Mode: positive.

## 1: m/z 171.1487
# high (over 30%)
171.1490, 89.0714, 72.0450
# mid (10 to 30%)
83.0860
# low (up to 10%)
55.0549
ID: Likely formula C9H18N2O ([M+H]+, ion C9H19N2O+). Retention 0.2 min.
Chance of each structure for C9H18N2O [M+H]+: 3-Cyclohexyl-1,1-dimethylurea, CN(C)C(=O)NC1CCCCC1 28% | something else 72%
Peak assignments: 55.0549 C4H7+ | 72.0450 C3H6NO+ (C6H13N lost) | 83.0860 C6H11+ (C3H8N2O lost) | 89.0714 C3H9N2O+ (C6H10 lost) | 171.1490 C9H19N2O+ precursor

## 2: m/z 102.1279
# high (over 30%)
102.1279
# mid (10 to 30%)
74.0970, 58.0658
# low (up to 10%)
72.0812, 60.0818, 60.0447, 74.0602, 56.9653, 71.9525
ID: Likely formula C6H15N ([M+H]+, ion C6H16N+). Retention 0.3 min.
Chance of each structure for C6H15N [M+H]+: Triethylamine, CCN(CC)CC 47% | something else 53%
Peak assignments: 58.0658 C3H8N+ (C3H8 lost) | 60.0818 C3H10N+ (C3H6 lost) | 72.0812 C4H10N+ (C2H6 lost) | 74.0970 C4H12N+ (C2H4 lost) | 102.1279 C6H16N+ precursor

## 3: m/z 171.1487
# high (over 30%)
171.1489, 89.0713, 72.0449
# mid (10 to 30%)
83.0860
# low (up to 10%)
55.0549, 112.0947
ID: Likely formula C9H18N2O ([M+H]+, ion C9H19N2O+). Retention 0.6 min.
Chance of each structure for C9H18N2O [M+H]+: 3-Cyclohexyl-1,1-dimethylurea, CN(C)C(=O)NC1CCCCC1 28% | something else 72%
Peak assignments: 55.0549 C4H7+ | 72.0449 C3H6NO+ (C6H13N lost) | 83.0860 C6H11+ (C3H8N2O lost) | 89.0713 C3H9N2O+ (C6H10 lost) | 171.1489 C9H19N2O+ precursor

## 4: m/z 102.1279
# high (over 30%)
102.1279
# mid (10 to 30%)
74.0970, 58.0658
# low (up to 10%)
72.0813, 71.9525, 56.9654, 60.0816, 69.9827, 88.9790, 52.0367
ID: Likely formula C6H15N ([M+H]+, ion C6H16N+). Likely class: Organonitrogen compounds. Retention 0.6 min.
Chance of each structure for C6H15N [M+H]+: Triethylamine, CCN(CC)CC 54% | something else 46%
Peak assignments: 58.0658 C3H8N+ (C3H8 lost) | 60.0816 C3H10N+ (C3H6 lost) | 72.0813 C4H10N+ (C2H6 lost) | 74.0970 C4H12N+ (C2H4 lost) | 102.1279 C6H16N+ precursor

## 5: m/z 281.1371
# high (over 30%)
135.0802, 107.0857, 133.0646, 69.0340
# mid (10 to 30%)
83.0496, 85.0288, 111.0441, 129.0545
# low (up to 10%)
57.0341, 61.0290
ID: Composition C15H21O5+; not identified further. Retention 0.8 min.
Peak assignments: 57.0341 C3H5O+ | 61.0290 C2H5O2+ | 69.0340 C4H5O+ | 83.0496 C5H7O+ | 85.0288 C4H5O2+ | 107.0857 C8H11+ | 111.0441 C6H7O2+ | 129.0545 C6H9O3+ | 133.0646 C9H9O+ | 135.0802 C9H11O+

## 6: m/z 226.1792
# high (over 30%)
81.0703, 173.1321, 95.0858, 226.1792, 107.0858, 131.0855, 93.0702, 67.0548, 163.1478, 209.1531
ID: Composition C13H24NO2+; not identified further. Retention 0.8 min.
Peak assignments: 67.0548 C5H7+ | 81.0703 C6H9+ | 93.0702 C7H9+ | 95.0858 C7H11+ | 107.0858 C8H11+ | 131.0855 C10H11+ (C3H13NO2 lost) | 163.1478 C12H19+ (CH5NO2 lost) | 173.1321 C13H17+ (2 H2O + NH3 lost) | 209.1531 C13H21O2+ (NH3 lost) | 226.1792 C13H24NO2+ precursor

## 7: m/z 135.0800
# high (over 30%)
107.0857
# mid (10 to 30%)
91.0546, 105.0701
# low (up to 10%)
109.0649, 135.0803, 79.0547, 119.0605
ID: Composition C9H11O+; not identified further. Likely class: Benzene and substituted derivatives. Retention 0.8 min.
Peak assignments: 79.0547 C6H7+ (C3H4O lost) | 91.0546 C7H7+ (C2H4O lost) | 105.0701 C8H9+ (CH2O lost) | 107.0857 C8H11+ (CO lost) | 109.0649 C7H9O+ (C2H2 lost) | 135.0803 C9H11O+ precursor

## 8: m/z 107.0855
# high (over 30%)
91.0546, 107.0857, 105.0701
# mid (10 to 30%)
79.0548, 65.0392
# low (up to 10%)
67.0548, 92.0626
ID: Composition C8H11+; not identified further. Retention 0.8 min.
Chance of each structure for C8H12O [M+H-H2O]+: 2,5-dimethylcyclohexa-2,4-dien-1-ol, CC1=CC=C(C)C(O)C1 7% | 1,5-dimethylcyclohexa-2,4-dien-1-ol, CC1=CC=CC(C)(O)C1 6% | 1,4-dimethylcyclohexa-2,4-dien-1-ol, CC1=CCC(C)(O)C=C1 5% | something else 82%
Peak assignments: 65.0392 C5H5+ (C3H6 lost) | 79.0548 C6H7+ (C2H4 lost) | 91.0546 C7H7+ (CH4 lost) | 107.0857 C8H11+ precursor

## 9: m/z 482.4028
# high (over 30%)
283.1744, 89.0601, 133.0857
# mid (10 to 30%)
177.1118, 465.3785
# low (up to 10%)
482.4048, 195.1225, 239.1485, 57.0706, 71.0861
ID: Likely formula C25H52O7 ([M+NH4]+, ion C25H56NO7+). Likely class: Organooxygen compounds. Retention 0.8 min.
Chance of each structure for C25H52O7 [M+NH4]+: CCCCCCCCCCCCCOCCOCCOCCOCCOCCOCCO 28% | CCCCCCCCCCCC(C)OCCOCCOCCOCCOCCOCCO (in silico) 6% | something else 66%
Peak assignments: 283.1744 C12H27O7+ | 465.3785 C25H53O7+ (NH3 lost) | 482.4048 C25H56NO7+ precursor

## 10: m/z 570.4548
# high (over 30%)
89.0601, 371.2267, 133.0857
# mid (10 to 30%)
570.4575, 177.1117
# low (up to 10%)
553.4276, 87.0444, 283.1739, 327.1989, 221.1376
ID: Likely formula C29H60O9 ([M+NH4]+, ion C29H64NO9+). Likely class: Organooxygen compounds. Retention 0.9 min.
Chance of each structure for C29H60O9 [M+NH4]+: CCCCCCCCCCCC(C)OCCOCCOCCOCCOCCOCCOCCOCCO 26% | CCCCCCCCCCCCCOCCOCCOCCOCCOCCOCCOCCOCCO 14% | CCCCCCCCCCC(CC)OCCOCCOCCOCCOCCOCCOCCOCCO (in silico) 4% | CCCCCCC(CCCCCC)OCCOCCOCCOCCOCCOCCOCCOCCO (in silico) 3% | something else 53%
Peak assignments: 87.0444 C4H7O2+ | 89.0601 C4H9O2+ | 133.0857 C6H13O3+ | 177.1117 C8H17O4+ | 371.2267 C16H35O9+ | 570.4575 C29H64NO9+ precursor

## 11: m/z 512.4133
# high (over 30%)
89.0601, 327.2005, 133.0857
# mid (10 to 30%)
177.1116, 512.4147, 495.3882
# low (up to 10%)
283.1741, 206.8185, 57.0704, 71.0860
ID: Likely formula C26H54O8 ([M+NH4]+, ion C26H58NO8+). Likely class: Organooxygen compounds. Retention 0.9 min.
Chance of each structure for C26H54O8 [M+NH4]+: Dodecylheptaglycol, CCCCCCCCCCCCOCCOCCOCCOCCOCCOCCOCCO 30% | CCCCCCCCCCC(C)OCCOCCOCCOCCOCCOCCOCCO (in silico) 5% | something else 65%
Peak assignments: 89.0601 C4H9O2+ | 133.0857 C6H13O3+ | 177.1116 C8H17O4+ | 327.2005 C14H31O8+ | 495.3882 C26H55O8+ (NH3 lost) | 512.4147 C26H58NO8+ precursor

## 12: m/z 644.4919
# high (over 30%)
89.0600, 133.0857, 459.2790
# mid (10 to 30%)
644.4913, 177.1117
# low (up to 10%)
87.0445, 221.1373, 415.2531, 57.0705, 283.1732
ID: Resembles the [M+NH4]+ spectrum of Polidocanol (CCCCCCCCCCCCOCCOCCOCCOCCOCCOCCOCCOCCOCCO, m/z 600.4681); the precursor differs by +C2H4O. Likely C32H66O11, observed as [M+NH4]+. The formula is firmer than the structure. Retention 0.9 min.
Peak assignments: 57.0705 C4H9+ | 87.0445 C4H7O2+ | 89.0600 C4H9O2+ | 133.0857 C6H13O3+ | 177.1117 C8H17O4+ | 415.2531 C18H39O10+ | 459.2790 C20H43O11+ | 644.4913 C32H70NO11+ precursor

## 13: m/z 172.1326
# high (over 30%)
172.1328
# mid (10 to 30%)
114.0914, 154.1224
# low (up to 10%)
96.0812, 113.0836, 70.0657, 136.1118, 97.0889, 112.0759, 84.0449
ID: Composition C9H18NO2+; not identified further. Retention 1.0 min.
Peak assignments: 70.0657 C4H8N+ | 84.0449 C4H6NO+ (C5H12O lost) | 96.0812 C6H10N+ (C3H8O2 lost) | 112.0759 C6H10NO+ (C3H8O lost) | 114.0914 C6H12NO+ (C3H6O lost) | 136.1118 C9H14N+ (2 H2O lost) | 154.1224 C9H16NO+ (H2O lost) | 172.1328 C9H18NO2+ precursor

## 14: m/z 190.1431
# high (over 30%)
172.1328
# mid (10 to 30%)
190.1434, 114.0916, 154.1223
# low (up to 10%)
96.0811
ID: Likely formula C9H19NO3 ([M+H]+, ion C9H20NO3+). Retention 1.0 min.
Peak assignments: 96.0811 C6H10N+ (C3H10O3 lost) | 114.0916 C6H12NO+ (C3H8O2 lost) | 154.1223 C9H16NO+ (2 H2O lost) | 172.1328 C9H18NO2+ (H2O lost) | 190.1434 C9H20NO3+ precursor

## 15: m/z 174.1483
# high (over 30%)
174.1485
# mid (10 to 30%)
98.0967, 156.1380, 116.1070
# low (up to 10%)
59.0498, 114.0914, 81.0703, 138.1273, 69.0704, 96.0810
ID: Composition C9H20NO2+; not identified further. Retention 1.0 min.
Peak assignments: 59.0498 C3H7O+ | 69.0704 C5H9+ | 81.0703 C6H9+ (C3H11NO2 lost) | 96.0810 C6H10N+ (C3H10O2 lost) | 98.0967 C6H12N+ (C3H8O2 lost) | 114.0914 C6H12NO+ (C3H8O lost) | 116.1070 C6H14NO+ (C3H6O lost) | 138.1273 C9H16N+ (2 H2O lost) | 156.1380 C9H18NO+ (H2O lost) | 174.1485 C9H20NO2+ precursor

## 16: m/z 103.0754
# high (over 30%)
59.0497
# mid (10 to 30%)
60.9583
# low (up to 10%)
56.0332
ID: Composition C5H11O2+; not identified further. May be an in-source fragment. Retention 1.0 min.
Peak assignments: 59.0497 C3H7O+ (C2H4O lost)

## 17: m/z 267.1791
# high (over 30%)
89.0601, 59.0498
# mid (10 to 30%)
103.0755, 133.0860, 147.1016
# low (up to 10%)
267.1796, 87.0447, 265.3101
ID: Likely formula C12H26O6 ([M+H]+, ion C12H27O6+). Likely class: Organooxygen compounds. Retention 1.1 min.
Chance of each structure for C12H26O6 [M+H]+: CC(O)COCCOCCOCCOCC(C)O 8% | CC(CO)OCCOCCOCCOC(C)CO 5% | OCCCOCCOCCOCCOCCCO 5% | CC(CO)OCC(C)OCCOCCOCCO (in silico) 4% | CC(O)COC(C)COCCOCCOCCO (in silico) 3% | something else 75%
Peak assignments: 59.0498 C3H7O+ | 89.0601 C4H9O2+ | 103.0755 C5H11O2+ | 133.0860 C6H13O3+ | 147.1016 C7H15O3+ | 267.1796 C12H27O6+ precursor

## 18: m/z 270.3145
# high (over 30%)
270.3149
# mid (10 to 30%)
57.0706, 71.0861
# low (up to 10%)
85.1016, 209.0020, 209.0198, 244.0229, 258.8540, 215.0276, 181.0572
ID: Composition C18H40N+; not identified further. Likely class: Organonitrogen compounds. Retention 1.1 min.
Peak assignments: 57.0706 C4H9+ | 71.0861 C5H11+ | 85.1016 C6H13+ | 270.3149 C18H40N+ precursor

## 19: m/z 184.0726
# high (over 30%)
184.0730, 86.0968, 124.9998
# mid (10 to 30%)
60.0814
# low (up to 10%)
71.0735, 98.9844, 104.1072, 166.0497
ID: Composition C5H15NO4P+; not identified further. May be an in-source fragment. Retention 1.2 min.
Peak assignments: 60.0814 C3H10N+ | 86.0968 C5H12N+ (H3PO4 lost) | 98.9844 H4O4P+ (C5H11N lost) | 124.9998 C2H6O4P+ (C3H9N lost) | 184.0730 C5H15NO4P+ precursor

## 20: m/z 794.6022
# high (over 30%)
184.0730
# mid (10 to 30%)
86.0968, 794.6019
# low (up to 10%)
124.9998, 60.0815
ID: Level 3: PC O-38:5 | C46H84NO7P | [M+H]+. Retention 1.2 min.
Peak assignments: 86.0968 C5H12N+ | 124.9998 C2H6O4P+ | 184.0730 C5H15NO4P+ | 794.6019 C46H85NO7P+ precursor

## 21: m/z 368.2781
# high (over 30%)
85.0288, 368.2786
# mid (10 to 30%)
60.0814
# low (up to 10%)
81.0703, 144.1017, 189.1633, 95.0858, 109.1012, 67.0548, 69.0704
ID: Level 3: CAR 14:2 | C21H37NO4 | [M+H]+. Retention 1.2 min.
Peak assignments: 60.0814 C3H10N+ | 81.0703 C6H9+ | 85.0288 C4H5O2+ | 95.0858 C7H11+ | 144.1017 C7H14NO2+ | 189.1633 C14H21+ | 368.2786 C21H38NO4+ precursor

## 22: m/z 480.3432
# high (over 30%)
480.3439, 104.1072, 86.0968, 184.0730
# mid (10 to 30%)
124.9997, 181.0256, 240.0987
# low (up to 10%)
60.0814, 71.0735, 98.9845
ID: Composition C24H51NO6P+; not identified further. Likely class: Glycerophospholipids. Retention 1.2 min.
Peak assignments: 60.0814 C3H10N+ | 86.0968 C5H12N+ | 104.1072 C5H14NO+ | 124.9997 C2H6O4P+ | 181.0256 C5H10O5P+ | 184.0730 C5H15NO4P+ | 240.0987 C8H19NO5P+ | 480.3439 C24H51NO6P+ precursor

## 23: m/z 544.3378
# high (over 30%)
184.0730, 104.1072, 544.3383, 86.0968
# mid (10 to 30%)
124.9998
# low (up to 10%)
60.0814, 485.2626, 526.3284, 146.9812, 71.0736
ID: Lipid LPC 20:4 (C28H50NO7P, [M+H]+); chains and positions are not fixed. Retention 1.3 min.
Peak assignments: 60.0814 C3H10N+ | 86.0968 C5H12N+ | 104.1072 C5H14NO+ | 124.9998 C2H6O4P+ | 184.0730 C5H15NO4P+ | 526.3284 C28H49NO6P+ (H2O lost) | 544.3383 C28H51NO7P+ precursor

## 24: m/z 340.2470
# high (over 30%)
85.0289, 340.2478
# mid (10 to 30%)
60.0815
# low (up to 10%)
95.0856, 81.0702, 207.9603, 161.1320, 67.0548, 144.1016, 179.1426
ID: Lipid: CAR 12:2 (C19H33NO4, [M+H]+). Retention 1.3 min.
Peak assignments: 60.0815 C3H10N+ | 81.0702 C6H9+ | 85.0289 C4H5O2+ | 95.0856 C7H11+ | 161.1320 C12H17+ | 340.2478 C19H34NO4+ precursor

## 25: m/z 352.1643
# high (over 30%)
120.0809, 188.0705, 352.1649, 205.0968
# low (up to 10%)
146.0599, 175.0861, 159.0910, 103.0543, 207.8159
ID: Level 2: H-phe-trp-oh | C20H21N3O3 | [M+H]+ | NC(Cc1ccccc1)C(=O)NC(Cc1c[nH]c2ccccc12)C(=O)O. Retention 1.4 min.
Peak assignments: 103.0543 C8H7+ | 120.0809 C8H10N+ phenylalanine immonium | 146.0599 C9H8NO+ | 159.0910 C10H11N2+ tryptophan immonium | 175.0861 C10H11N2O+ | 188.0705 C11H10NO2+ | 205.0968 C11H13N2O2+ | 352.1649 C20H22N3O3+ precursor

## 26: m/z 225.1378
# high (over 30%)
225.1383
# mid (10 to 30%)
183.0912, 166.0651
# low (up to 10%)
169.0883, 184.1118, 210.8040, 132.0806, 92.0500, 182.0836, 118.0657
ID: Likely formula C15H16N2 ([M+H]+, ion C15H17N2+). Retention 1.5 min.
Peak assignments: 92.0500 C6H6N+ | 118.0657 C8H8N+ | 132.0806 C9H10N+ (C6H7N lost) | 166.0651 C12H8N+ (C3H9N lost) | 169.0883 C12H11N+• | 183.0912 C12H11N2+ (C3H6 lost) | 184.1118 C13H14N+ (C2H3N lost) | 225.1383 C15H17N2+ precursor

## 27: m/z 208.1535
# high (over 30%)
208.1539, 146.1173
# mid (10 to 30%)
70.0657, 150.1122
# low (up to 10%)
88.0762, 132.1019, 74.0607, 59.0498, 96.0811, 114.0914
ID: Composition C9H22NO4+; not identified further. Retention 1.7 min.
Chance of each structure for C9H22NO4 [M]+: tris(2-hydroxyethyl)-(2-hydroxypropyl)azanium, CC(O)C[N+](CCO)(CCO)CCO 19% | something else 81%
Peak assignments: 59.0498 C3H7O+ | 70.0657 C4H8N+ | 74.0607 C3H8NO+ | 88.0762 C4H10NO+ | 96.0811 C6H10N+ | 114.0914 C6H12NO+ (C3H10O3 lost) | 132.1019 C6H14NO2+ (C3H8O2 lost) | 146.1173 C7H16NO2+ (C2H6O2 lost) | 150.1122 C6H16NO3+ (C3H6O lost) | 208.1539 C9H22NO4+ precursor

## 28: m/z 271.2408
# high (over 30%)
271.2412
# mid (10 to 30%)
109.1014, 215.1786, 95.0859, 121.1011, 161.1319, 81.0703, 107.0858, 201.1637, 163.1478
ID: Composition C20H31+; not identified further. Retention 1.7 min.
Peak assignments: 81.0703 C6H9+ | 95.0859 C7H11+ | 107.0858 C8H11+ | 109.1014 C8H13+ | 121.1011 C9H13+ | 161.1319 C12H17+ | 163.1478 C12H19+ | 201.1637 C15H21+ (C5H10 lost) | 271.2412 C20H31+ precursor

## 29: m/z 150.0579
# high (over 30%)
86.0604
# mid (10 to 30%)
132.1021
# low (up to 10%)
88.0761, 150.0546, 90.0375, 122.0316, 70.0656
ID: Likely formula C5H11NO2S ([M+H]+, ion C5H12NO2S+). Retention 1.8 min.
Peak assignments: 86.0604 C4H8NO+ (CH4OS lost) | 88.0761 C4H10NO+ (CH2OS lost) | 90.0375 C3H8NS+ (C2H4O2 lost)

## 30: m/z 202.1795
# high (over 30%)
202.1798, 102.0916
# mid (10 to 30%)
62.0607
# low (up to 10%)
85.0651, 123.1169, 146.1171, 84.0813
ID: Neutral formula C11H23NO2 ([M+H]+); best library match 4-Hydroxy-1-(2-hydroxyethyl)-2,2,6,6-tetramethylpiperidine, SMILES CC1(C)CC(O)CC(C)(C)N1CCO. Retention 2.0 min.
Peak assignments: 62.0607 C2H8NO+ | 84.0813 C5H10N+ tetrahydropyridinium (piperidine type) | 85.0651 C5H9O+ | 102.0916 C5H12NO+ | 123.1169 C9H15+ (C2H9NO2 lost) | 146.1171 C7H16NO2+ (C4H8 lost) | 202.1798 C11H24NO2+ precursor

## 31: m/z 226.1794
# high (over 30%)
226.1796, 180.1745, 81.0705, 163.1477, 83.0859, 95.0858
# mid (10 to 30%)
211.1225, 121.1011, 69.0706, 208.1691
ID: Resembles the [M+H-H2O]+ spectrum of FA 13:1;O2 (m/z 227.1642); the precursor differs by +HN -O. That gives C13H24NO2+. The scaffold is a hypothesis. Retention 2.1 min.
Peak assignments: 69.0706 C5H9+ | 81.0705 C6H9+ | 83.0859 C6H11+ | 95.0858 C7H11+ | 121.1011 C9H13+ | 163.1477 C12H19+ (CH5NO2 lost) | 180.1745 C12H22N+ (CH2O2 lost) | 226.1796 C13H24NO2+ precursor

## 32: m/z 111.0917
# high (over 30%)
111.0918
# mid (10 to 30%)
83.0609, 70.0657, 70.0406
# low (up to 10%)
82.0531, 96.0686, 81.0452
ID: Composition C6H11N2+; not identified further. Retention 2.2 min.
Peak assignments: 70.0657 C4H8N+ (C2H3N lost) | 81.0452 C4H5N2+ (C2H6 lost) | 83.0609 C4H7N2+ (C2H4 lost) | 111.0918 C6H11N2+ precursor

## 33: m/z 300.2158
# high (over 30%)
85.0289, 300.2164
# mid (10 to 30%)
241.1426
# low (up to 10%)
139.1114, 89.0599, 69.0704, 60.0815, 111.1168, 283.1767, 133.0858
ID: Fragments are those of a acylcarnitine. Mass fits CAR 9:1, C16H29NO4, as [M+H]+. Retention 2.2 min.
Peak assignments: 60.0815 C3H10N+ | 69.0704 C5H9+ | 85.0289 C4H5O2+ | 139.1114 C9H15O+ | 300.2164 C16H30NO4+ precursor

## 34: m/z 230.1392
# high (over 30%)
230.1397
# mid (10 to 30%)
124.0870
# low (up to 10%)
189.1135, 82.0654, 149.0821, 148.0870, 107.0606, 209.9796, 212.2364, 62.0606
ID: Composition C12H16N5+; not identified further. Likely class: Diazines. Retention 2.3 min.
Peak assignments: 82.0654 C5H8N+ | 107.0606 C6H7N2+ | 124.0870 C6H10N3+ | 148.0870 C8H10N3+ (C4H6N2 lost) | 149.0821 C7H9N4+ (C5H7N lost) | 189.1135 C10H13N4+ (C2H3N lost) | 230.1397 C12H16N5+ precursor

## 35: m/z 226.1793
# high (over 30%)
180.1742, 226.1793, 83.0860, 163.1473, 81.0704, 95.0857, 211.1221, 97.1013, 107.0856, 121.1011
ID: Composition C13H24NO2+; not identified further. Retention 2.6 min.
Chance of each structure: 13-amino-13-oxotridecanoic acid, NC(=O)CCCCCCCCCCCC(=O)O as [M+H-H2O]+ (in silico) 9% | azacyclotetradecane-2,14-dione, O=C1CCCCCCCCCCCC(=O)N1 as [M+H]+ 3% | 12-(methylamino)-12-oxododecanoic acid, CNC(=O)CCCCCCCCCCC(=O)O as [M+H-H2O]+ 3% | something else 85%
Peak assignments: 81.0704 C6H9+ | 83.0860 C6H11+ | 95.0857 C7H11+ | 97.1013 C7H13+ | 107.0856 C8H11+ | 121.1011 C9H13+ | 163.1473 C12H19+ (CH5NO2 lost) | 180.1742 C12H22N+ (CH2O2 lost) | 226.1793 C13H24NO2+ precursor

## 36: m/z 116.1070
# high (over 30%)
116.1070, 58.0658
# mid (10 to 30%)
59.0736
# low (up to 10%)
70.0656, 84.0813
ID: Composition C6H14NO+; not identified further. Retention 2.7 min.
Chance of each structure for C6H14NO [M]+: Acetonyltrimethylammonium, CC(=O)C[N+](C)(C)C 36% | 2-methoxyethenyl(trimethyl)azanium, COC=C[N+](C)(C)C 4% | trimethyl(prop-2-enoxy)azanium, C=CCO[N+](C)(C)C 3% | something else 57%
Peak assignments: 58.0658 C3H8N+ (C3H6O lost) | 70.0656 C4H8N+ (C2H6O lost) | 84.0813 C5H10N+ (CH4O lost) | 116.1070 C6H14NO+ precursor

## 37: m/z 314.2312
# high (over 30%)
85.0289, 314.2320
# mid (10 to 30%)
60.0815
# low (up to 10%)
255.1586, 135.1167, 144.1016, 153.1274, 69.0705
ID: Composition C17H32NO4+; not identified further. Likely class: Fatty Acyls. Retention 2.8 min.
Peak assignments: 60.0815 C3H10N+ | 85.0289 C4H5O2+ | 255.1586 C14H23O4+ (C3H9N lost) | 314.2320 C17H32NO4+ precursor

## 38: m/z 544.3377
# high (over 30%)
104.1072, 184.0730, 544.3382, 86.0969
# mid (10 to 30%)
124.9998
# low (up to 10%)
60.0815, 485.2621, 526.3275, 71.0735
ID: lysophosphatidylcholine; LPC 20:4; C28H50NO7P; [M+H]+. Retention 2.8 min.
Peak assignments: 60.0815 C3H10N+ | 86.0969 C5H12N+ | 104.1072 C5H14NO+ | 124.9998 C2H6O4P+ | 184.0730 C5H15NO4P+ | 544.3382 C28H51NO7P+ precursor

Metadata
Species: Homo sapiens
Instrument: Q-Exactive HF
Treatment: after mindfulness training
Time: after training
Project: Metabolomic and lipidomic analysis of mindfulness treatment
